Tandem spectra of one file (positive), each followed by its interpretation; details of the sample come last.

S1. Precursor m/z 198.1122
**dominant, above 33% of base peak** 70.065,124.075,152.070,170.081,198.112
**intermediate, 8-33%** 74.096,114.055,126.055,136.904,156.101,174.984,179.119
Peaks explained: 152.070 C8H10NO2+, 70.065 C4H8N+. The ion is C10H16NO3+. Retention time: 0.6 min.

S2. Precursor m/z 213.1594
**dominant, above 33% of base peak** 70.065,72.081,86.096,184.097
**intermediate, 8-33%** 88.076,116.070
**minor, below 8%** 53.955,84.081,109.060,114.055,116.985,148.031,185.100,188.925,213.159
The ion is C11H21N2O2+. Likely class: Carboxylic acids and derivatives. Retention time: 0.7 min.

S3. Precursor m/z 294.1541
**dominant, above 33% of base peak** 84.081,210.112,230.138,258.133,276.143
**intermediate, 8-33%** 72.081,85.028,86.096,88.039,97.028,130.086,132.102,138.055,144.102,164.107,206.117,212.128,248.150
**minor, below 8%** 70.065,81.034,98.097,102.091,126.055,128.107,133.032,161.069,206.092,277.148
Ion C12H24NO7+, likely [M+H]+ of C12H23NO7; structure open. Likely class: Carboxylic acids and derivatives. Retention time: 0.4 min.
Chance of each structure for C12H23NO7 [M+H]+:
  CC(C)CC(NC(C=O)C(O)C(O)C(O)CO)C(=O)O 40%
  CC(C)CC(NCC(=O)C(O)C(O)C(O)CO)C(=O)O 16%
  CC(C)(C)C(N)C(=O)OCC(=O)C(O)C(O)C(O)CO 7%
  other 37%

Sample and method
Species: Mus musculus
Instrument: Q Exactive
Study design: Fecal metabolomics of male C57BL/6N mice in a sleep deprivation and social defeat stress study, sampled at four time points (surgery, pre-sleep deprivation, post-stress, necropsy). Mice received either MV or BBS treatment, and control groups include ad libitum sleep and home cage animals.
Strain: C57BL/6N
Time: post stress
Treatment: MV
Sleep: ad libitum
Method: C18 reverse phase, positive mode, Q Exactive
Extract: methanol-water (1:1)
Latitude and longitude as deposited: 42.06 N, 87.67 W
Material: stool
Data set: ONR Primary - Stool
